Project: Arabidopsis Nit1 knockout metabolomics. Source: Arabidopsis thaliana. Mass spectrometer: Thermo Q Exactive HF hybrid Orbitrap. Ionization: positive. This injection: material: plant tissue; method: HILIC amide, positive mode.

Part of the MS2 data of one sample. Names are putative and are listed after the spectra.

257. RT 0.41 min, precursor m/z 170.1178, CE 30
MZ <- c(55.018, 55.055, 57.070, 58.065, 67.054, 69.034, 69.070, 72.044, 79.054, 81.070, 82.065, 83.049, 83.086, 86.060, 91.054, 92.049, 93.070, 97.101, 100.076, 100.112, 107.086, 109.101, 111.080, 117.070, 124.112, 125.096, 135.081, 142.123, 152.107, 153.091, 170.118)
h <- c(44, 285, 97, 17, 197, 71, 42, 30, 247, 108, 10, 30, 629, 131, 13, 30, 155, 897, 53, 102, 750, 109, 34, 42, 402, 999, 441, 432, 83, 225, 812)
label <- c("C3H3O+ loss of C6H13NO", "C4H7+ loss of C5H9NO2", "C4H9+ loss of C5H7NO2", NA, "C5H7+ loss of C4H9NO2", "C4H5O+ loss of C5H11NO", "C5H9+ loss of C4H7NO2", NA, "C6H7+ loss of C3H9NO2", "C6H9+ loss of C3H7NO2", NA, NA, "C6H11+ loss of C3H5NO2", "C4H8NO+ loss of C5H8O", NA, NA, "C7H9+ loss of C2H7NO2", "C7H13+ loss of C2H3NO2", "C5H10NO+ loss of C4H6O", "C6H14N+ loss of C3H2O2", "C8H11+ loss of CH5NO2", "C8H13+ loss of CH3NO2", NA, "C9H9+ loss of 2 H2O + NH3", "C8H14N+ loss of CH2O2", "C8H13O+ loss of CH3NO", "C9H11O+ loss of H2O + NH3", "C8H16NO+ loss of CO", "C9H14NO+ loss of H2O", "C9H13O2+ loss of NH3", "C9H16NO2+ (precursor)")
263. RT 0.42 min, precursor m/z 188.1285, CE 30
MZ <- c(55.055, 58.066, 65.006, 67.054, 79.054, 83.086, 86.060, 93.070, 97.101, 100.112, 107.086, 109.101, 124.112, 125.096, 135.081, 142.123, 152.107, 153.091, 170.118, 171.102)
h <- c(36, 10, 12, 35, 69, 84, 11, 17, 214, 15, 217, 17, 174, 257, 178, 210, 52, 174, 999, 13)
label <- c(NA, NA, NA, NA, "C6H7+ loss of C3H11NO3", "C6H11+ loss of C3H7NO3", NA, NA, "C7H13+ loss of C2H5NO3", NA, "C8H11+ loss of CH7NO3", NA, "C8H14N+ loss of CH2O2 + H2O", "C8H13O+ loss of CH5NO2", "C9H11O+ loss of 2 H2O + NH3", "C8H16NO+ loss of CH2O2", "C9H14NO+ loss of 2 H2O", "C9H13O2+ loss of H2O + NH3", "C9H16NO2+ loss of H2O", NA)
275. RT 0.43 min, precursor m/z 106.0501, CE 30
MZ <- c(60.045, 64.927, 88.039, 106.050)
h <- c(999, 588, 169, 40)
label <- c("C2H6NO+ loss of CH2O2", NA, "C3H6NO2+ loss of H2O", "C3H8NO3+ (precursor)")
278. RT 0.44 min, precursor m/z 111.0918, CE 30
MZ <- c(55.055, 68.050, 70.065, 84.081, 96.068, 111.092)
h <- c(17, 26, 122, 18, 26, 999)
label <- c("C4H7+ loss of C2H4N2", "C4H6N+ loss of C2H5N", "C4H8N+ loss of C2H3N", "C5H10N+ loss of HCN", NA, "C6H11N2+ (precursor)")
283. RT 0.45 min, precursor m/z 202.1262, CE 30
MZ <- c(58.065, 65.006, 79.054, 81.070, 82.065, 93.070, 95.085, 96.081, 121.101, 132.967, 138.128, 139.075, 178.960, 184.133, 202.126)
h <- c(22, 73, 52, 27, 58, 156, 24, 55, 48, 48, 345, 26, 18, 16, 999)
label <- c(NA, NA, "C6H7+ loss of C4H13NOS", "C6H9+ loss of C4H11NOS", "C5H8N+ from *CCCCC#N", "C7H9+ loss of C3H11NOS", "C7H11+ loss of C3H9NOS", "C6H10N+ from *CCCCCC#N", "C9H13+ loss of CH7NOS", NA, "C9H16N+ from *CCCCCCCCC#N", NA, NA, NA, "C10H20NOS+ (precursor)")
286. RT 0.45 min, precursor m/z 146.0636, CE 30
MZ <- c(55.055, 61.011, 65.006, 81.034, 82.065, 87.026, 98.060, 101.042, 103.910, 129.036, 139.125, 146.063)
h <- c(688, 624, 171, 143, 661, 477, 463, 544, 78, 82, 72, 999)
label <- c("C4H7+ loss of C2H5NOS", "C2H5S+ loss of C4H7NO", "CH5OS+ loss of C5H7N", "C5H5O+ loss of CH7NS", "C5H8N+ loss of CH4OS", "C4H7S+ loss of C2H5NO", "C5H8NO+ loss of CH4S", "C5H9S+ loss of CH3NO", NA, NA, NA, "C6H12NOS+ (precursor)")
287. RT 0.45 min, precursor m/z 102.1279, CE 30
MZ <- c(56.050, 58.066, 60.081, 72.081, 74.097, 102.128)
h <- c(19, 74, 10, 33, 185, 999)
label <- c(NA, "C3H8N+ loss of C3H8", "C3H10N+ loss of C3H6", "C4H10N+ loss of C2H6", "C4H12N+ loss of C2H4", "C6H16N+ (precursor)")
292. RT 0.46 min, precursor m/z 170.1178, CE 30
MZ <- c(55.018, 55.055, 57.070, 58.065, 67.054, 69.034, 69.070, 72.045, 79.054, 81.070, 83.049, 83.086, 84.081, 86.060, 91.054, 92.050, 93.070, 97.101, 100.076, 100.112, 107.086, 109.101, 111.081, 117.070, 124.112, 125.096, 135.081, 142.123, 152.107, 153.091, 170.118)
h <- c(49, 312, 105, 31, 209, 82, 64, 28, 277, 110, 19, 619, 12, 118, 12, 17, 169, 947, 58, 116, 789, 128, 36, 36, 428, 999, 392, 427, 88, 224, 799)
label <- c("C3H3O+ loss of C6H13NO", "C4H7+ loss of C5H9NO2", "C4H9+ loss of C5H7NO2", NA, "C5H7+ loss of C4H9NO2", "C4H5O+ loss of C5H11NO", "C5H9+ loss of C4H7NO2", NA, "C6H7+ loss of C3H9NO2", "C6H9+ loss of C3H7NO2", NA, "C6H11+ loss of C3H5NO2", NA, "C4H8NO+ loss of C5H8O", NA, NA, "C7H9+ loss of C2H7NO2", "C7H13+ loss of C2H3NO2", "C5H10NO+ loss of C4H6O", "C6H14N+ loss of C3H2O2", "C8H11+ loss of CH5NO2", "C8H13+ loss of CH3NO2", NA, NA, "C8H14N+ loss of CH2O2", "C8H13O+ loss of CH3NO", "C9H11O+ loss of H2O + NH3", "C8H16NO+ loss of CO", "C9H14NO+ loss of H2O", "C9H13O2+ loss of NH3", "C9H16NO2+ (precursor)")
304. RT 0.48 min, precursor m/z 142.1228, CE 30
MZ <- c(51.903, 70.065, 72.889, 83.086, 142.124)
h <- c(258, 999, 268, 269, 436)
label <- c(NA, "C4H8N+ loss of C4H8O", NA, "C6H11+ loss of C2H5NO", "C8H16NO+ (precursor)")
311. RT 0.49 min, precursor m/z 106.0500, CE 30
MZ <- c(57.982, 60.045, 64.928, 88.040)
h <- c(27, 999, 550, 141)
label <- c(NA, "C2H6NO+ loss of CH2O2", NA, "C3H6NO2+ loss of H2O")
315. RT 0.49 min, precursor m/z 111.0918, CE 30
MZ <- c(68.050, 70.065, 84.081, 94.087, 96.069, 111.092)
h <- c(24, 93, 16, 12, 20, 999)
label <- c("C4H6N+ loss of C2H5N", "C4H8N+ loss of C2H3N", "C5H10N+ loss of HCN", NA, NA, "C6H11N2+ (precursor)")
322. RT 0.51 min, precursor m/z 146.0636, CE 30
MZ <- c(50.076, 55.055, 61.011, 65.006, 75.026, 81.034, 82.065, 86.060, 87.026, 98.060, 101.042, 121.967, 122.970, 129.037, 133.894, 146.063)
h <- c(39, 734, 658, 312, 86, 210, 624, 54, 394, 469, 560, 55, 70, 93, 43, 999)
label <- c(NA, "C4H7+ loss of C2H5NOS", "C2H5S+ loss of C4H7NO", "CH5OS+ loss of C5H7N", "C3H7S+ loss of C3H5NO", "C5H5O+ loss of CH7NS", "C5H8N+ loss of CH4OS", "C4H8NO+ loss of C2H4S", "C4H7S+ loss of C2H5NO", "C5H8NO+ loss of CH4S", "C5H9S+ loss of CH3NO", NA, NA, "C6H9OS+ loss of NH3", NA, "C6H12NOS+ (precursor)")
324. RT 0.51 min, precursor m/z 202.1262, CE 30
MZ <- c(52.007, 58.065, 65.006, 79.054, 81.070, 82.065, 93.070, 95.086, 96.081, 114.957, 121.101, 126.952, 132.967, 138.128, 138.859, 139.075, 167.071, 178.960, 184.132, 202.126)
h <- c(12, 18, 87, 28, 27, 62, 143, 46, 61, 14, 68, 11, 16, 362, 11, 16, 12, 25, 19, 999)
label <- c(NA, "C3H8N+ loss of C7H12OS", "CH5OS+ loss of C9H15N", "C6H7+ loss of C4H13NOS", "C6H9+ loss of C4H11NOS", "C5H8N+ loss of C5H12OS", "C7H9+ loss of C3H11NOS", "C7H11+ loss of C3H9NOS", "C6H10N+ loss of C4H10OS", NA, "C9H13+ loss of CH7NOS", NA, NA, "C9H16N+ loss of CH4OS", NA, NA, NA, NA, NA, "C10H20NOS+ (precursor)")
327. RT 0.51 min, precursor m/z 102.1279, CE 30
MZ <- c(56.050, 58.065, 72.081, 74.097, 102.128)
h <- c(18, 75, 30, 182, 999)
label <- c(NA, "C3H8N+ loss of C3H8", "C4H10N+ loss of C2H6", "C4H12N+ loss of C2H4", "C6H16N+ (precursor)")
328. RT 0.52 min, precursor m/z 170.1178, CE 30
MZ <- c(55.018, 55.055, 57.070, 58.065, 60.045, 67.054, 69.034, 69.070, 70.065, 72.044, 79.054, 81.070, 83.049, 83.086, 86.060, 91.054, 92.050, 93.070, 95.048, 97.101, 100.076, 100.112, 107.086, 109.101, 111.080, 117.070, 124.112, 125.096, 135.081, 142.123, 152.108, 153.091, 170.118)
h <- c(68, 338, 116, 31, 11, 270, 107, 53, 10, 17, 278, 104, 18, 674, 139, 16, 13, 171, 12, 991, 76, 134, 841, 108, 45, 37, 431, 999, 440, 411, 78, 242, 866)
label <- c("C3H3O+ loss of C6H13NO", "C4H7+ loss of C5H9NO2", "C4H9+ loss of C5H7NO2", NA, NA, "C5H7+ loss of C4H9NO2", "C4H5O+ loss of C5H11NO", "C5H9+ loss of C4H7NO2", NA, NA, "C6H7+ loss of C3H9NO2", "C6H9+ loss of C3H7NO2", NA, "C6H11+ loss of C3H5NO2", "C4H8NO+ loss of C5H8O", NA, NA, "C7H9+ loss of C2H7NO2", NA, "C7H13+ loss of C2H3NO2", "C5H10NO+ loss of C4H6O", "C6H14N+ loss of C3H2O2", "C8H11+ loss of CH5NO2", "C8H13+ loss of CH3NO2", "C7H11O+ loss of C2H5NO", NA, "C8H14N+ loss of CH2O2", "C8H13O+ loss of CH3NO", "C9H11O+ loss of H2O + NH3", "C8H16NO+ loss of CO", "C9H14NO+ loss of H2O", "C9H13O2+ loss of NH3", "C9H16NO2+ (precursor)")
341. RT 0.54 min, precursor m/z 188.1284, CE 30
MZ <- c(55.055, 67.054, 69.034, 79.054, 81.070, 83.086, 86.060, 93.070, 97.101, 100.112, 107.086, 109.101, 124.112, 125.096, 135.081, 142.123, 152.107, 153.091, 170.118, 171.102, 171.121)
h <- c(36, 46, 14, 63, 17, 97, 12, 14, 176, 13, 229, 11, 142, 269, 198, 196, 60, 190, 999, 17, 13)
label <- c("C4H7+ loss of C5H11NO3", "C5H7+ loss of C4H11NO3", NA, "C6H7+ loss of C3H11NO3", "C6H9+ loss of C3H9NO3", "C6H11+ loss of C3H7NO3", NA, "C7H9+ loss of C2H9NO3", "C7H13+ loss of C2H5NO3", NA, "C8H11+ loss of CH7NO3", "C8H13+ loss of CH5NO3", "C8H14N+ loss of CH2O2 + H2O", "C8H13O+ loss of CH5NO2", "C9H11O+ loss of 2 H2O + NH3", "C8H16NO+ loss of CH2O2", "C9H14NO+ loss of 2 H2O", "C9H13O2+ loss of H2O + NH3", "C9H16NO2+ loss of H2O", "C9H15O3+ loss of NH3", NA)
342. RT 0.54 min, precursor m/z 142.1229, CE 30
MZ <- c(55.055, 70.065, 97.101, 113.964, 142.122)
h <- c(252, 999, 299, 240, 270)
label <- c("C4H7+ loss of C4H9NO", "C4H8N+ loss of C4H8O", "C7H13+ loss of CH3NO", NA, "C8H16NO+ (precursor)")
353. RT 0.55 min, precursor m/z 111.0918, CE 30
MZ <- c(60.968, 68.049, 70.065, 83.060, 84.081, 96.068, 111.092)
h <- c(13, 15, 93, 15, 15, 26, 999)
label <- c(NA, "C4H6N+ loss of C2H5N", "C4H8N+ loss of C2H3N", "C4H7N2+ loss of C2H4", "C5H10N+ loss of HCN", NA, "C6H11N2+ (precursor)")

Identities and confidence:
257 (170.1178): Ion formula C9H16NO2+; adduct and structure open.
263 (188.1285): Likely formula C9H17NO3 ([M+H]+, ion C9H18NO3+). Estimated probability 0.98.
Ranked candidates for C9H17NO3 [M+H]+: 0.35 9-amino-9-oxononanoic acid, NC(=O)CCCCCCCC(=O)O; 0.07 8-amino-7-oxononanoic acid, CC(N)C(=O)CCCCCC(=O)O; 0.05 8-amino-2-methyl-8-oxooctanoic acid, CC(CCCCCC(N)=O)C(=O)O; 0.53 other
275 (106.0501): Likely formula C3H7NO3 ([M+H]+, ion C3H8NO3+). Class: Carboxylic acids and derivatives.
Ranked candidates for C3H7NO3 [M+H]+: 0.41 SERINE, NC(CO)C(=O)O; 0.59 other
278 (111.0918): Ion formula C6H11N2+; adduct and structure open.
283 (202.1262): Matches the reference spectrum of 9-methanesulfinylnonanenitrile. Formula C10H19NOS, ion [M+H]+, structure CS(=O)CCCCCCCCC#N.
286 (146.0636): Ion formula C6H12NOS+; adduct and structure open.
287 (102.1279): Likely formula C6H15N ([M+H]+, ion C6H16N+). Estimated probability 0.92.
Ranked candidates for C6H15N [M+H]+: 0.45 Triethylamine, CCN(CC)CC; 0.55 other
292 (170.1178): Ion formula C9H16NO2+; adduct and structure open. Estimated probability 1.00.
304 (142.1228): Ion formula C8H16NO+; adduct and structure open. May be an in-source fragment. Estimated probability 0.98.
311 (106.0500): Likely formula C3H7NO3 ([M+H]+, ion C3H8NO3+). Estimated probability 0.98.
Ranked candidates for C3H7NO3 [M+H]+: 0.41 SERINE, NC(CO)C(=O)O; 0.59 other
315 (111.0918): Ion formula C6H11N2+; adduct and structure open.
322 (146.0636): Ion formula C6H12NOS+; adduct and structure open. Estimated probability 1.00.
324 (202.1262): 9-methanesulfinylnonanenitrile, C[S+]([O-])CCCCCCCCC#N or a close isomer (C10H19NOS, [M+H]+). Estimated probability 0.93.
Ranked candidates for C10H19NOS [M+H]+: 0.47 9-methanesulfinylnonanenitrile, C[S+]([O-])CCCCCCCCC#N; 0.53 other
327 (102.1279): Likely formula C6H15N ([M+H]+, ion C6H16N+). Class: Organonitrogen compounds. Estimated probability 0.92.
Ranked candidates for C6H15N [M+H]+: 0.45 Triethylamine, CCN(CC)CC; 0.55 other
328 (170.1178): Ion formula C9H16NO2+; adduct and structure open.
341 (188.1284): Level 3: related to the [M+H]+ ion of Azelaic acid, O=C(O)CCCCCCCC(=O)O, with +HN -O (-0.9840 Da). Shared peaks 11, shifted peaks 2. So [M+H]+ of C9H17NO3. Most simply O replaced by NH (such as acid to amide), position undetermined. The formula is firmer than the structure.
342 (142.1229): Ion formula C8H16NO+; adduct and structure open. May be an in-source fragment. Estimated probability 1.00.
353 (111.0918): Ion formula C6H11N2+; adduct and structure open. Estimated probability 1.00.
